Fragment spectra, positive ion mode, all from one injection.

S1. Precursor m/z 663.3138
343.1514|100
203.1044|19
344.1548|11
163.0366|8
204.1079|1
Composition C36H48NaO10+; not identified further. (p = 0.92). tR 4.5 min.
Peak assignments: 163.0366: C7H8NaO3+ | 203.1044: C11H16NaO2+ | 343.1514: C18H24NaO5+

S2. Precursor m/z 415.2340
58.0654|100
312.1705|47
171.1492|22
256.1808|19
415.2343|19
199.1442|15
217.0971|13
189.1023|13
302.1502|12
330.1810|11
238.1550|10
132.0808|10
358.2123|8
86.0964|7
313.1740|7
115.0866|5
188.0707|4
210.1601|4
C22H30N4O4, seen as [M+H]+. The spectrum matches Tentoxin, CC(C)CC1NC(=O)C(C)N(C)C(=O)CNC(=O)C(=Cc2ccccc2)N(C)C1=O (MSI level 2). Isomers are not excluded. tR 4.5 min.
Peak assignments: 58.0654: C3H8N+ | 86.0964: C5H12N+ | 115.0866: C5H11N2O+ | 132.0808: C9H10N+ | 171.1492: C9H19N2O+ | 188.0707: C11H10NO2+ | 189.1023: C11H13N2O+ | 199.1442: C10H19N2O2+ | 210.1601: C11H20N3O+ | 217.0971: C12H13N2O2+ | 238.1550: C12H20N3O2+ | 256.1808: C16H22N3+ | 302.1502: C16H20N3O3+ | 312.1705: C18H22N3O2+ | 330.1810: C18H24N3O3+ | 358.2123: C20H28N3O3+ | 415.2343: C22H31N4O4+ precursor

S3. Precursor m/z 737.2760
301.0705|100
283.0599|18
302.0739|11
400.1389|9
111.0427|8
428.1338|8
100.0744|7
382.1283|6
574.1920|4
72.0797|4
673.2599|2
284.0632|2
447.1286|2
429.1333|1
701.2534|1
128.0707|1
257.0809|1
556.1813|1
No annotation. tR 4.6 min.

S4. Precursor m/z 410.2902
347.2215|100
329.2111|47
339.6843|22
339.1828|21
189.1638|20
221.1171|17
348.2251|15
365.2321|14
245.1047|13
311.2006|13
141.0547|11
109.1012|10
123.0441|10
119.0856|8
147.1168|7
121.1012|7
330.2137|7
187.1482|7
Ion C23H40NO5+, likely [M+NH4]+ of C23H36O5; structure open. Class: Prenol lipids. (p = 0.95). tR 4.6 min.
Peak assignments: 109.1012: C8H13+ | 119.0856: C9H11+ | 121.1012: C9H13+ | 123.0441: C7H7O2+ | 141.0547: C7H9O3+ | 147.1168: C11H15+ | 187.1482: C14H19+ | 189.1638: C14H21+ | 221.1171: C13H17O3+ | 311.2006: C21H27O2+ | 329.2111: C21H29O3+ | 347.2215: C21H31O4+ | 365.2321: C21H33O5+

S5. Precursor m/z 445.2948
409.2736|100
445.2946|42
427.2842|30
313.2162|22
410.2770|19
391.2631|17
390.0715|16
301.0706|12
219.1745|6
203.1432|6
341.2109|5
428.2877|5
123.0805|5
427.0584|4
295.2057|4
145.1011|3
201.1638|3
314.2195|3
Composition C27H41O5+; not identified further. (p = 1.00). tR 4.6 min.
Peak assignments: 123.0805: C8H11O+ | 203.1432: C14H19O+ | 219.1745: C15H23O+ | 313.2162: C21H29O2+ | 341.2109: C22H29O3+ | 391.2631: C27H35O2+ | 409.2736: C27H37O3+ | 427.2842: C27H39O4+ | 445.2946: C27H41O5+ precursor

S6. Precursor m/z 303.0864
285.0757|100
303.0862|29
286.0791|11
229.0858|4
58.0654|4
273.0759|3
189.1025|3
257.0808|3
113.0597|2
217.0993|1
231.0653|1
Composition C16H15O6+; not identified further. (p = 1.00). tR 4.6 min.
Peak assignments: 285.0757: C16H13O5+ | 303.0862: C16H15O6+ precursor

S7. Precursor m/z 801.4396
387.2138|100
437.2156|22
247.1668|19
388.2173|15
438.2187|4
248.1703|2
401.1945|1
Unassigned. tR 4.6 min.

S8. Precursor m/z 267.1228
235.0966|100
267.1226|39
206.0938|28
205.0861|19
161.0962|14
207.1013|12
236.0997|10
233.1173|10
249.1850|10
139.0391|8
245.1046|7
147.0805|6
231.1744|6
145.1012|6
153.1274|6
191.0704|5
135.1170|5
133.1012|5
Composition C14H19O5+; not identified further. (p = 1.00). tR 4.6 min.
Peak assignments: 133.1012: C10H13+ | 135.1170: C10H15+ | 139.0391: C7H7O3+ | 145.1012: C11H13+ | 147.0805: C10H11O+ | 153.1274: C10H17O+ | 161.0962: C11H13O+ | 191.0704: C11H11O3+ | 205.0861: C12H13O3+ | 206.0938: C12H14O3+• | 207.1013: C12H15O3+ | 235.0966: C13H15O4+ | 267.1226: C14H19O5+ precursor

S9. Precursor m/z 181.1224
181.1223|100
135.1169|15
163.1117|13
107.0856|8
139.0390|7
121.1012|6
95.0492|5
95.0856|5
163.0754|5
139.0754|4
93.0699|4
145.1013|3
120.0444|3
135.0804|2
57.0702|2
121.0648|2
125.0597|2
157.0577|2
[M+H]+ of C11H16O2. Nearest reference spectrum Dihydroactinidiolide, CC1(C)CCCC2(C)OC(=O)C=C12; the fit is partial, so an isomer is as likely. Belongs to Organoheterocyclic compounds / Benzofurans. tR 4.6 min.
Peak assignments: 57.0702: C4H9+ | 93.0699: C7H9+ | 95.0856: C7H11+ | 107.0856: C8H11+ | 121.0648: C8H9O+ | 121.1012: C9H13+ | 125.0597: C7H9O2+ | 135.1169: C10H15+ | 139.0754: C8H11O2+ | 145.1013: C11H13+ | 163.1117: C11H15O+ | 181.1223: C11H17O2+ precursor

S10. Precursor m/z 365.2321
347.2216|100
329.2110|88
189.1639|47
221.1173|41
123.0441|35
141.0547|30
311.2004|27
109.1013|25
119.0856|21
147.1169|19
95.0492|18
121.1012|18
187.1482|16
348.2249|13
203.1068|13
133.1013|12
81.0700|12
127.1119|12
Composition C21H33O5+; not identified further. (p = 1.00). tR 4.6 min.
Peak assignments: 81.0700: C6H9+ | 95.0492: C6H7O+ | 109.1013: C8H13+ | 119.0856: C9H11+ | 121.1012: C9H13+ | 123.0441: C7H7O2+ | 127.1119: C8H15O+ | 133.1013: C10H13+ | 141.0547: C7H9O3+ | 147.1169: C11H15+ | 187.1482: C14H19+ | 189.1639: C14H21+ | 203.1068: C13H15O2+ | 221.1173: C13H17O3+ | 311.2004: C21H27O2+ | 329.2110: C21H29O3+ | 347.2216: C21H31O4+

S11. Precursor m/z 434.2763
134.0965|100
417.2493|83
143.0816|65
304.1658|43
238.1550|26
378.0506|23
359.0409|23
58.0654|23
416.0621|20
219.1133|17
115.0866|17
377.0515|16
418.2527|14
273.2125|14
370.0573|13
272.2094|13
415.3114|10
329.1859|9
Ion C22H36N5O4+, likely [M+NH4]+ of C22H32N4O4; structure open. Class: Carboxylic acids and derivatives. (p = 0.98). tR 4.6 min.
Peak assignments: 58.0654: C3H8N+ | 115.0866: C5H11N2O+ | 134.0965: C9H12N+ | 143.0816: C6H11N2O2+ | 219.1133: C12H15N2O2+ | 238.1550: C12H20N3O2+ | 304.1658: C16H22N3O3+ | 329.1859: C19H25N2O3+ | 417.2493: C22H33N4O4+

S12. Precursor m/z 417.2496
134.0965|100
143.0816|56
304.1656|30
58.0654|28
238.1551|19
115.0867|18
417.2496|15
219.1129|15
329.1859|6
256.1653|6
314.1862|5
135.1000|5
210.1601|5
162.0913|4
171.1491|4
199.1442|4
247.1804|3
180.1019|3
Ion C22H33N4O4+, likely [M+H]+ of C22H32N4O4; structure open. Class: Carboxylic acids and derivatives. (p = 1.00). tR 4.6 min.
Peak assignments: 58.0654: C3H8N+ | 115.0867: C5H11N2O+ | 134.0965: C9H12N+ | 143.0816: C6H11N2O2+ | 162.0913: C10H12NO+ | 210.1601: C11H20N3O+ | 219.1129: C12H15N2O2+ | 238.1551: C12H20N3O2+ | 256.1653: C12H22N3O3+ | 304.1656: C16H22N3O3+ | 314.1862: C18H24N3O2+ | 329.1859: C19H25N2O3+ | 417.2496: C22H33N4O4+ precursor
Candidates for C22H32N4O4 [M+H]+, with the chance of each: 14% CC(C)CC1N=C(O)C(C)N(C)C(=O)CN=C(O)C(Cc2ccccc2)N(C)C1=O | 3% CC(C)CC1NC(=O)C(Cc2ccccc2)N(C)C(=O)CNC(=O)C(C)N(C)C1=O (in silico) | 83% none of these

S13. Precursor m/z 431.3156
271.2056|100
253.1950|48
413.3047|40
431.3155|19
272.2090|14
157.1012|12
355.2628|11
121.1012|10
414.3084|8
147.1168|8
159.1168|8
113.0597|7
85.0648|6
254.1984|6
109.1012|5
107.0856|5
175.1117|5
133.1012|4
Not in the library, but it fragments like diosgenin (CC1CCC2(OC1)OC1CC3C4CC=C5CC(O)CCC5(C)C4CCC3(C)C1C2C) offset by +15.9949 = +O. That gives C27H42O4 ([M+H]+). Treat the relationship as a lead only. tR 4.6 min.
Peak assignments: 107.0856: C8H11+ | 109.1012: C8H13+ | 121.1012: C9H13+ | 133.1012: C10H13+ | 147.1168: C11H15+ | 157.1012: C12H13+ | 159.1168: C12H15+ | 175.1117: C12H15O+ | 253.1950: C19H25+ | 271.2056: C19H27O+ | 431.3155: C27H43O4+ precursor

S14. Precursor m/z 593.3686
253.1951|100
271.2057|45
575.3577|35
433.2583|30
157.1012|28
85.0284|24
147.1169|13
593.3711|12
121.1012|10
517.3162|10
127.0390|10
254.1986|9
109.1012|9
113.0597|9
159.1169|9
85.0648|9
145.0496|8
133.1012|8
Composition C33H53O9+; not identified further. Class: Steroids and steroid derivatives. (p = 1.00). tR 4.6 min.
Peak assignments: 85.0284: C4H5O2+ | 85.0648: C5H9O+ | 109.1012: C8H13+ | 113.0597: C6H9O2+ | 121.1012: C9H13+ | 127.0390: C6H7O3+ | 133.1012: C10H13+ | 145.0496: C6H9O4+ | 147.1169: C11H15+ | 157.1012: C12H13+ | 159.1169: C12H15+ | 253.1951: C19H25+ | 271.2057: C19H27O+ | 433.2583: C25H37O6+ | 517.3162: C30H45O7+ | 575.3577: C33H51O8+ | 593.3711: C33H53O9+ precursor

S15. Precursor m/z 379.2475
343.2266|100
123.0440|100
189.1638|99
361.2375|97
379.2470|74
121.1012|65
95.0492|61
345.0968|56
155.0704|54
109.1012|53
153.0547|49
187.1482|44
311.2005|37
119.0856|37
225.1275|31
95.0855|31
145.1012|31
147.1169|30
Composition C22H35O5+; not identified further. Class: Prenol lipids. (p = 1.00). tR 4.7 min.
Peak assignments: 95.0492: C6H7O+ | 95.0855: C7H11+ | 109.1012: C8H13+ | 119.0856: C9H11+ | 121.1012: C9H13+ | 123.0440: C7H7O2+ | 145.1012: C11H13+ | 147.1169: C11H15+ | 153.0547: C8H9O3+ | 155.0704: C8H11O3+ | 187.1482: C14H19+ | 189.1638: C14H21+ | 311.2005: C21H27O2+ | 343.2266: C22H31O3+ | 361.2375: C22H33O4+ | 379.2470: C22H35O5+ precursor

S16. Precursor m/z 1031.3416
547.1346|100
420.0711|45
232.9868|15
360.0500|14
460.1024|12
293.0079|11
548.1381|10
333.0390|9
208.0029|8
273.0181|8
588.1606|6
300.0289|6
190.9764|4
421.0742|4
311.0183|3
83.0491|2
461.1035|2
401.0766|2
No confident match or formula. tR 4.7 min.

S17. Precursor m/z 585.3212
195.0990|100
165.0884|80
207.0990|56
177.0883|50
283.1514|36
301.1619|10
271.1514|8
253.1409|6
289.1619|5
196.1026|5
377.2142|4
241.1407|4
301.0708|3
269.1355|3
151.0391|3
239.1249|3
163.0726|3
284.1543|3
No confident match or formula. tR 4.7 min.

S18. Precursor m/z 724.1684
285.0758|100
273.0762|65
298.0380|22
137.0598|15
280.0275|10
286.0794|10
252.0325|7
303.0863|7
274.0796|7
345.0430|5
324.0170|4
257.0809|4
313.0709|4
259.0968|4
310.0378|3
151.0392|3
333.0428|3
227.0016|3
Unknown. tR 4.7 min.

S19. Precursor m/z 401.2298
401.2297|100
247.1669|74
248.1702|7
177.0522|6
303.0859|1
Ion C22H34NaO5+, likely [M+Na]+ of C22H34O5; structure open. Class: Prenol lipids. (p = 1.00). tR 4.8 min.
Peak assignments: 177.0522: C8H10NaO3+ | 247.1669: C14H24NaO2+ | 401.2297: C22H34NaO5+ precursor
Candidates for C22H34O5 [M+Na]+, with the chance of each: 9% Tricycloalternarene 7b, COC1CCC2=C(CC3C(C(C)CCC(O)C(C)(C)O)=CCC3(C)O2)C1=O | 7% Tricycloalternarene 7a, COC1CCC(=O)C2=C1OC1(C)CC=C(C(C)CCC(O)C(C)(C)O)C1C2 | 84% none of these

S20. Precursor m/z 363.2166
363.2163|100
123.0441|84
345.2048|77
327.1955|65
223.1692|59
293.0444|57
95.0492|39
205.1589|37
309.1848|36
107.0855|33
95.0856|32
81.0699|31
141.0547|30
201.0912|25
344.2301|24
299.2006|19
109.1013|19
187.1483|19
Ion C21H31O5+, likely [M+H]+ of C21H30O5; structure open. Class: Prenol lipids. (p = 0.95). tR 4.8 min.
Peak assignments: 81.0699: C6H9+ | 95.0492: C6H7O+ | 95.0856: C7H11+ | 107.0855: C8H11+ | 109.1013: C8H13+ | 123.0441: C7H7O2+ | 141.0547: C7H9O3+ | 187.1483: C14H19+ | 201.0912: C13H13O2+ | 205.1589: C14H21O+ | 223.1692: C14H23O2+ | 299.2006: C20H27O2+ | 309.1848: C21H25O2+ | 327.1955: C21H27O3+ | 363.2163: C21H31O5+ precursor
Candidates for C21H30O5 [M+H]+, with the chance of each: 8% Tricycloalternarene K, CC(CCCC(C)C1=CCC2(C)OC3=C(CC12)C(=O)CCC3O)C(=O)O | 4% CC(CCCC(C)C1=CCC2(C)OC3=C(CC12)C(=O)C(O)CC3)C(=O)O | 3% CC(C=O)=CCCC(C)C1=CCC(C)(O)C1CC1=C(O)CCC(O)C1=O | 85% none of these

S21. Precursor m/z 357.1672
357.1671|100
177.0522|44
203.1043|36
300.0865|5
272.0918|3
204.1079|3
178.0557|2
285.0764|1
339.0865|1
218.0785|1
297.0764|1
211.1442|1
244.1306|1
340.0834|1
Ion C19H26NaO5+, likely [M+Na]+ of C19H26O5; structure open. (p = 0.92). tR 4.8 min.
Peak assignments: 177.0522: C8H10NaO3+ | 203.1043: C11H16NaO2+ | 357.1671: C19H26NaO5+ precursor

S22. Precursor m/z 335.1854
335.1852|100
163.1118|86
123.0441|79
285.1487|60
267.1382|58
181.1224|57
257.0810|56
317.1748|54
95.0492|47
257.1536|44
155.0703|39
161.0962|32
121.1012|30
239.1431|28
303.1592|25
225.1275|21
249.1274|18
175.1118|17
Composition C19H27O5+; not identified further. (p = 1.00). tR 4.8 min.
Peak assignments: 95.0492: C6H7O+ | 121.1012: C9H13+ | 123.0441: C7H7O2+ | 155.0703: C8H11O3+ | 161.0962: C11H13O+ | 163.1118: C11H15O+ | 175.1118: C12H15O+ | 181.1224: C11H17O2+ | 225.1275: C16H17O+ | 239.1431: C17H19O+ | 249.1274: C18H17O+ | 257.1536: C17H21O2+ | 267.1382: C18H19O2+ | 285.1487: C18H21O3+ | 303.1592: C18H23O4+ | 317.1748: C19H25O4+ | 335.1852: C19H27O5+ precursor

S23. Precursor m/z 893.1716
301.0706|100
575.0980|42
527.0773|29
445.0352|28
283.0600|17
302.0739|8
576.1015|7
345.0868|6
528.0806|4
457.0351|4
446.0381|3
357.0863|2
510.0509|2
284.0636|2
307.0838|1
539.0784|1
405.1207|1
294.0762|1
Unknown. tR 4.8 min.

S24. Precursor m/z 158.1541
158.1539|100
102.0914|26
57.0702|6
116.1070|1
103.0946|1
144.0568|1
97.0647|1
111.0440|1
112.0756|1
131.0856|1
Ion C9H20NO+, likely [M+H]+ of C9H19NO; structure open. (p = 0.98). tR 4.8 min.
Peak assignments: 57.0702: C4H9+ | 102.0914: C5H12NO+ | 158.1539: C9H20NO+ precursor

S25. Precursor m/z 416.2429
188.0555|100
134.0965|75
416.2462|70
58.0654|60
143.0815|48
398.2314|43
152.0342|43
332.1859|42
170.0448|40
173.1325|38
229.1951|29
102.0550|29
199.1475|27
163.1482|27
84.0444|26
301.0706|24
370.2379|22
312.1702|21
Not annotated. tR 4.8 min.

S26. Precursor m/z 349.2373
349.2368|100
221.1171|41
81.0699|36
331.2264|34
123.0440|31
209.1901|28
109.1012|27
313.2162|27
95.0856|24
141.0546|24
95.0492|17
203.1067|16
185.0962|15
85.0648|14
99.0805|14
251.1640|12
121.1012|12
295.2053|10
Composition C21H33O4+; not identified further. Class: Prenol lipids. (p = 1.00). tR 4.8 min.
Peak assignments: 81.0699: C6H9+ | 85.0648: C5H9O+ | 95.0492: C6H7O+ | 95.0856: C7H11+ | 99.0805: C6H11O+ | 109.1012: C8H13+ | 121.1012: C9H13+ | 123.0440: C7H7O2+ | 141.0546: C7H9O3+ | 185.0962: C13H13O+ | 203.1067: C13H15O2+ | 209.1901: C14H25O+ | 221.1171: C13H17O3+ | 251.1640: C15H23O3+ | 295.2053: C21H27O+ | 313.2162: C21H29O2+ | 331.2264: C21H31O3+ | 349.2368: C21H33O4+ precursor

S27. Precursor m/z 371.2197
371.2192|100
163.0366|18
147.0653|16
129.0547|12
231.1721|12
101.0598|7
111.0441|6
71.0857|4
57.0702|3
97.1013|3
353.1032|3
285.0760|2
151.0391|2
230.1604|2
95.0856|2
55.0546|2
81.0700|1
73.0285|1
Ion C21H32NaO4+, likely [M+Na]+ of C21H32O4; structure open. (p = 0.91). tR 4.8 min.
Peak assignments: 55.0546: C4H7+ | 57.0702: C4H9+ | 71.0857: C5H11+ | 73.0285: C3H5O2+ | 81.0700: C6H9+ | 95.0856: C7H11+ | 97.1013: C7H13+ | 101.0598: C5H9O2+ | 111.0441: C6H7O2+ | 129.0547: C6H9O3+ | 147.0653: C6H11O4+ | 151.0391: C8H7O3+ | 163.0366: C7H8NaO3+ | 231.1721: C14H24NaO+ | 371.2192: C21H32NaO4+ precursor

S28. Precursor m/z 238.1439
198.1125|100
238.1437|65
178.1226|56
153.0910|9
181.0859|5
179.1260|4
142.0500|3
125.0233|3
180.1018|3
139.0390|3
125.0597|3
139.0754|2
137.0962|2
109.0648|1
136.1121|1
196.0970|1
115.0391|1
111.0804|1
Composition C13H20NO3+; not identified further. (p = 1.00). tR 4.8 min.
Peak assignments: 153.0910: C9H13O2+ | 178.1226: C11H16NO+ | 181.0859: C10H13O3+ | 198.1125: C10H16NO3+ | 238.1437: C13H20NO3+ precursor

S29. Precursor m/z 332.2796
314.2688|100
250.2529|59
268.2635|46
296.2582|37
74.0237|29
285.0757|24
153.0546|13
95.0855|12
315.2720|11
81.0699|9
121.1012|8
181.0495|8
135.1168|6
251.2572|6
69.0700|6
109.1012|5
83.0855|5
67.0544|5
Ion C18H38NO4+, likely [M+H]+ of C18H37NO4; structure open. Class: Fatty Acyls. (p = 0.99). tR 4.8 min.
Peak assignments: 67.0544: C5H7+ | 69.0700: C5H9+ | 74.0237: C2H4NO2+ | 81.0699: C6H9+ | 83.0855: C6H11+ | 95.0855: C7H11+ | 109.1012: C8H13+ | 121.1012: C9H13+ | 135.1168: C10H15+ | 250.2529: C17H32N+ | 268.2635: C17H34NO+ | 296.2582: C18H34NO2+ | 314.2688: C18H36NO3+
Candidates for C18H37NO4 [M+H]+, with the chance of each: 10% Simplifungin, CCCCCCC(O)CCCCCCCCC(O)C(N)C(=O)O | 3% CCCCCCCCCCCCCC(O)CC(O)C(N)C(=O)O (in silico) | 87% none of these

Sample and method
Species: Alternaria
Instrument: Q Exactive
Extract: ethyl acetate
Time: 3 weeks
Material: fungal culture extract
Method: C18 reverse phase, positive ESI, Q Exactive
Title: Chemical and Genetic Fungal Diversity
Keywords: LCMS, ALTERNARIA
Accession: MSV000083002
